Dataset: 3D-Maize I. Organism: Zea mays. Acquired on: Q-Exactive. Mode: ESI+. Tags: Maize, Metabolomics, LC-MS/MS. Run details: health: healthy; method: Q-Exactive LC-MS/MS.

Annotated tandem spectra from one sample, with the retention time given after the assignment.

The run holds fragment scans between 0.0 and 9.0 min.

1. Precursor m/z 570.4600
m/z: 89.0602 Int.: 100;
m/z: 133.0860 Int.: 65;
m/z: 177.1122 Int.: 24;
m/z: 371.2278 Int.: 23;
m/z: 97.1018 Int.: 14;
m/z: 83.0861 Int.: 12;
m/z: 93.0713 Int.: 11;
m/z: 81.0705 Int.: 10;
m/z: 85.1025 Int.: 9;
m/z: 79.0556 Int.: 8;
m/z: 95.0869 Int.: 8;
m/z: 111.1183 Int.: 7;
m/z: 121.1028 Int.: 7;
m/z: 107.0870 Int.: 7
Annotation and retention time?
Likely formula C29H60O9 ([M+NH4]+, ion C29H64NO9+). Estimated probability 0.92. RT 5.63 min.
Chance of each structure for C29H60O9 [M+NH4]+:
CCCCCCCCCCCC(C)OCCOCCOCCOCCOCCOCCOCCOCCO 0.26
CCCCCCCCCCCCCOCCOCCOCCOCCOCCOCCOCCOCCO 0.14
CCCCCCCCCCC(CC)OCCOCCOCCOCCOCCOCCOCCOCCO (in silico) 0.04
CCCCCCC(CCCCCC)OCCOCCOCCOCCOCCOCCOCCOCCO (in silico) 0.03
something else 0.53
Fragment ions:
m/z 81.0705 C6H9+
m/z 83.0861 C6H11+
m/z 85.1025 C6H13+
m/z 89.0602 C4H9O2+
m/z 97.1018 C7H13+
m/z 133.0860 C6H13O3+
m/z 177.1122 C8H17O4+
m/z 371.2278 C16H35O9+

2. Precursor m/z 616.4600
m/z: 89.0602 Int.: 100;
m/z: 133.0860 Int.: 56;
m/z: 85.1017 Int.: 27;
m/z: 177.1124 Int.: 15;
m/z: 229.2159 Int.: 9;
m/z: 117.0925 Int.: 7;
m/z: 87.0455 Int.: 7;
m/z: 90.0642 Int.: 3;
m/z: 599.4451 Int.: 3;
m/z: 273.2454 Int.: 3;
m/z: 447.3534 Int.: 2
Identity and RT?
Likely formula C30H62O11 ([M+NH4]+, ion C30H66NO11+). Class: Organooxygen compounds. Estimated probability 0.97. RT 5.22 min.
Chance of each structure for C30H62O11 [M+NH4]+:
CCCCCCCCCCOCCOCCOCCOCCOCCOCCOCCOCCOCCOCCO 0.46
something else 0.54
Fragment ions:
m/z 85.1017 C6H13+
m/z 89.0602 C4H9O2+
m/z 133.0860 C6H13O3+
m/z 177.1124 C8H17O4+

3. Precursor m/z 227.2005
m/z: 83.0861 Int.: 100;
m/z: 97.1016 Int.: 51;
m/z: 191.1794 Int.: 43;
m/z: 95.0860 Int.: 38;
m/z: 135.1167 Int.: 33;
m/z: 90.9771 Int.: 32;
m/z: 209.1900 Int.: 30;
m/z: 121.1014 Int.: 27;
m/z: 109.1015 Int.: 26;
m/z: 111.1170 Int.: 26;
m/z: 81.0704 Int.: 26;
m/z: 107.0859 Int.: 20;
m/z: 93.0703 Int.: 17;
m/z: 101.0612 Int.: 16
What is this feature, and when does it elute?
Likely formula C14H26O2 ([M+H]+, ion C14H27O2+). Estimated probability 0.96. RT 5.47 min.
Chance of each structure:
delta-Tetradecalactone, CCCCCCCCCC1CCCC(=O)O1 as [M+H]+ 0.25
gamma-Tetradecalactone, CCCCCCCCCCC1CCC(=O)O1 as [M+H]+ 0.07
hydroxytetradecanoate, CCCCCCCCCCCC(O)CC(=O)O as [M+H-H2O]+ 0.06
something else 0.62
Fragment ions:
m/z 81.0704 C6H9+
m/z 83.0861 C6H11+
m/z 93.0703 C7H9+
m/z 95.0860 C7H11+
m/z 97.1016 C7H13+
m/z 107.0859 C8H11+
m/z 109.1015 C8H13+
m/z 111.1170 C8H15+
m/z 121.1014 C9H13+
m/z 191.1794 C14H23+ (loss of 2 H2O)
m/z 209.1900 C14H25O+ (loss of H2O)

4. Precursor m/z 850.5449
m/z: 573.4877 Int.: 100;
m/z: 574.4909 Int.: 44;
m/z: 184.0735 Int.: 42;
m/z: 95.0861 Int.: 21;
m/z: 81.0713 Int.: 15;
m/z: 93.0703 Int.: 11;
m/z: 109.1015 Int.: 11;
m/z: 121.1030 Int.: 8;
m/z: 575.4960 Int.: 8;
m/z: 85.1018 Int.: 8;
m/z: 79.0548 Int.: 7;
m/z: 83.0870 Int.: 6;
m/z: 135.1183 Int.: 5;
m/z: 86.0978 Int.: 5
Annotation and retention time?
The ion is C43H81NO13P+. Class: Glycerophospholipids. Estimated probability 0.99. RT 5.58 min.
Fragment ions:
m/z 79.0548 C6H7+
m/z 85.1018 C6H13+
m/z 93.0703 C7H9+
m/z 95.0861 C7H11+
m/z 109.1015 C8H13+
m/z 184.0735 C5H15NO4P+
m/z 573.4877 C37H65O4+

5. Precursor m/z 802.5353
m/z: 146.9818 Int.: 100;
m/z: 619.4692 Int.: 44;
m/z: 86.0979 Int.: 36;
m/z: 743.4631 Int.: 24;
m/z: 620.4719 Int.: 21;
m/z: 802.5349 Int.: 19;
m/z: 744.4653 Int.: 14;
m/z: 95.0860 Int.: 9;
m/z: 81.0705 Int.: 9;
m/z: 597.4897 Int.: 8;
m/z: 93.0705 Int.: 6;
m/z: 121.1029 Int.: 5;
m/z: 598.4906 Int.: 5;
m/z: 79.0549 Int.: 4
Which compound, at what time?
[M+Na]+ of PC 36:5, C44H78NO8P. Estimated probability 0.92. RT 5.62 min.
Fragment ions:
m/z 79.0549 C6H7+
m/z 81.0705 C6H9+
m/z 93.0705 C7H9+
m/z 95.0860 C7H11+
m/z 146.9818 C2H5NaO4P+
m/z 743.4631 C41H69NaO8P+ (loss of C3H9N)
m/z 802.5349 precursor

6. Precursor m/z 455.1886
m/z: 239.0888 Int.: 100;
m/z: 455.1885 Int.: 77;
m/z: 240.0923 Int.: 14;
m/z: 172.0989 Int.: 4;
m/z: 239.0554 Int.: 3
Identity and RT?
The ion is C20H32NaO10+. Class: Carboxylic acids and derivatives. This ion alone may not settle the call. Estimated probability 0.93. RT 2.38 min.
Fragment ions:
m/z 239.0888 C10H16NaO5+
m/z 455.1885 precursor

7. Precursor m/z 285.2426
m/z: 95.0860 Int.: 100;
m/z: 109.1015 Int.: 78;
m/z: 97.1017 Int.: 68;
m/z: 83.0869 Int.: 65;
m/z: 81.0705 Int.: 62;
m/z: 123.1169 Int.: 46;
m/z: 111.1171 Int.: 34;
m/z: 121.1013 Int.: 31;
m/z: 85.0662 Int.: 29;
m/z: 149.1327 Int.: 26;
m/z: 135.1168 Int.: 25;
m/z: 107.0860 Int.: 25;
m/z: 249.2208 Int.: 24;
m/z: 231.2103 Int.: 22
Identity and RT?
The ion is C17H33O3+. Estimated probability 1.00. RT 5.40 min.
Fragment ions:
m/z 81.0705 C6H9+
m/z 95.0860 C7H11+
m/z 97.1017 C7H13+
m/z 107.0860 C8H11+
m/z 109.1015 C8H13+
m/z 111.1171 C8H15+
m/z 121.1013 C9H13+
m/z 123.1169 C9H15+
m/z 135.1168 C10H15+
m/z 149.1327 C11H17+

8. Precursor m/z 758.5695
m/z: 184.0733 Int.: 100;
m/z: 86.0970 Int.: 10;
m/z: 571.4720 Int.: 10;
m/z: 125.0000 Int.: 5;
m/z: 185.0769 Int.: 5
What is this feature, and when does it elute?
Level 3: PC 34:2 | C42H80NO8P | [M+H]+. RT 5.51 min.
Fragment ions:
m/z 86.0970 C5H12N+
m/z 125.0000 C2H6O4P+
m/z 184.0733 C5H15NO4P+

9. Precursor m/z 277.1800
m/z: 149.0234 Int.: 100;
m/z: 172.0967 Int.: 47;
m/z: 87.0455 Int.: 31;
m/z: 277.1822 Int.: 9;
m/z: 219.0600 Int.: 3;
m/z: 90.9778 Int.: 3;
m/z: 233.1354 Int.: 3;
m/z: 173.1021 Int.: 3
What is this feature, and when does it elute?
The ion is C17H25O3+. Estimated probability 0.92. RT 6.52 min.
Chance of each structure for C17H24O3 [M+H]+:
cyclandelate, CC1CC(OC(=O)C(O)c2ccccc2)CC(C)(C)C1 0.38
something else 0.62
Fragment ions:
m/z 149.0234 C8H5O3+
m/z 277.1822 precursor

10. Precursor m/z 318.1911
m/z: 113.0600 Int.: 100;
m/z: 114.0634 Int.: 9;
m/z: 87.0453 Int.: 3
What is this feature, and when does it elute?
Likely formula C15H24O6 ([M+NH4]+, ion C15H28NO6+). Estimated probability 0.95. RT 6.83 min.
Chance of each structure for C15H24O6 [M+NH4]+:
2-[2-(2-prop-2-enoyloxypropoxy)propoxy]propyl prop-2-enoate, C=CC(=O)OCC(C)OCC(C)OCC(C)OC(=O)C=C 0.40
C=CC(=O)OCC(C)OCC(C)OC(C)COC(=O)C=C 0.13
C=CC(=O)OC(C)COCC(C)OCC(C)OC(=O)C=C 0.08
C=CC(=O)OCC(C)OC(C)COCC(C)OC(=O)C=C 0.03
3-[3-(3-prop-2-enoyloxypropoxy)propoxy]propyl prop-2-enoate, C=CC(=O)OCCCOCCCOCCCOC(=O)C=C 0.03
something else 0.33
Fragment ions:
m/z 113.0600 C6H9O2+

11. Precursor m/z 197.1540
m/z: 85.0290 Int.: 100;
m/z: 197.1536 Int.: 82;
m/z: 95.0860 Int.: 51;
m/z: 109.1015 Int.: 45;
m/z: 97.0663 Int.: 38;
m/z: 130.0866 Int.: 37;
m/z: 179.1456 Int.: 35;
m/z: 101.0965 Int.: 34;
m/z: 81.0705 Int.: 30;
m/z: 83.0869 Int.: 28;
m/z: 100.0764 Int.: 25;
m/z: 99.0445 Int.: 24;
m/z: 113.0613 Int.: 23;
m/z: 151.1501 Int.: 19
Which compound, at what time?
The ion is C12H21O2+. Estimated probability 0.99. RT 4.86 min.
Fragment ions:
m/z 81.0705 C6H9+
m/z 85.0290 C4H5O2+
m/z 95.0860 C7H11+
m/z 99.0445 C5H7O2+ (loss of C7H14)
m/z 101.0965 C6H13O+ (loss of C6H8O)
m/z 109.1015 C8H13+ (loss of C4H8O2)
m/z 197.1536 precursor

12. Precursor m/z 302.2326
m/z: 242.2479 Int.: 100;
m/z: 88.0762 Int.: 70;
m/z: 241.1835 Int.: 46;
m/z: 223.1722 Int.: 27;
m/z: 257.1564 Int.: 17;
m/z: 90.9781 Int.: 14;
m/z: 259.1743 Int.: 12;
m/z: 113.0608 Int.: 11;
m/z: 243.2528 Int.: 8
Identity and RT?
The ion is C16H32NO4+. Estimated probability 0.99. RT 4.46 min.
Fragment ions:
m/z 88.0762 C4H10NO+
m/z 113.0608 C6H9O2+

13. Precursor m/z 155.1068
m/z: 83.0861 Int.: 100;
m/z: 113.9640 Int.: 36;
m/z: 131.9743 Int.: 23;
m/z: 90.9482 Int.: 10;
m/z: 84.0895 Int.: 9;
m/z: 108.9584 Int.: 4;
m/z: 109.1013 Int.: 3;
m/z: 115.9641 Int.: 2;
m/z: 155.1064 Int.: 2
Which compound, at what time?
The ion is C9H15O2+. Estimated probability 0.97. RT 4.84 min.
Chance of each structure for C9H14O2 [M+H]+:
[(E)-hex-3-enyl] prop-2-enoate, C=CC(=O)OCCC=CCC 0.21
something else 0.79
Fragment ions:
m/z 83.0861 C6H11+ (loss of C3H4O2)
m/z 155.1064 precursor

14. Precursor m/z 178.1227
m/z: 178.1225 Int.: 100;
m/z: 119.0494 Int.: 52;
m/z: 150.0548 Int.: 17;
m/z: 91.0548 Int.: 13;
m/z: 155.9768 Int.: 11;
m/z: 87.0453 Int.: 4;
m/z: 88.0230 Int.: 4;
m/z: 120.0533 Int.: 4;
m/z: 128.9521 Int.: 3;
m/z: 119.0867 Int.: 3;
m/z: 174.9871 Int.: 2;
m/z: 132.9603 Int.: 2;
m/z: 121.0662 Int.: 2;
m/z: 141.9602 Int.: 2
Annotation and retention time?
The ion is C11H16NO+. Estimated probability 0.99. RT 4.07 min.
Chance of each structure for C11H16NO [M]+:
[(E)-2-(4-hydroxyphenyl)ethenyl]-trimethylazanium, C[N+](C)(C)C=Cc1ccc(O)cc1 0.10
trimethyl(phenacyl)azanium, C[N+](C)(C)CC(=O)c1ccccc1 0.04
something else 0.86
Fragment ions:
m/z 91.0548 C7H7+ (loss of C4H9NO)
m/z 119.0494 C8H7O+ (loss of C3H9N)
m/z 119.0867 C9H11+ (loss of C2H5NO)
m/z 121.0662 C8H9O+ (loss of C3H7N)
m/z 178.1225 precursor

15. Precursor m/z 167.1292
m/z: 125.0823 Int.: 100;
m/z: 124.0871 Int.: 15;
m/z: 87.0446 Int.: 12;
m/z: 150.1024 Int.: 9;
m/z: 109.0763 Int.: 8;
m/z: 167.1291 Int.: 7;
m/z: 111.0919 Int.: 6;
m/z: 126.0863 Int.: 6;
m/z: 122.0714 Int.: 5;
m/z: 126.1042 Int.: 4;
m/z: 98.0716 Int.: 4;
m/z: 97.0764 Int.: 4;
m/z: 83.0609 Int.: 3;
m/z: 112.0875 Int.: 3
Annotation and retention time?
The ion is C8H15N4+. Estimated probability 1.00. RT 6.79 min.
Fragment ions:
m/z 109.0763 C6H9N2+ (loss of C2H6N2)
m/z 111.0919 C6H11N2+ (loss of C2H4N2)
m/z 122.0714 C6H8N3+ (loss of C2H7N)
m/z 124.0871 C6H10N3+ (loss of C2H5N)
m/z 125.0823 C5H9N4+ (loss of C3H6)
m/z 150.1024 C8H12N3+ (loss of NH3)
m/z 167.1291 precursor
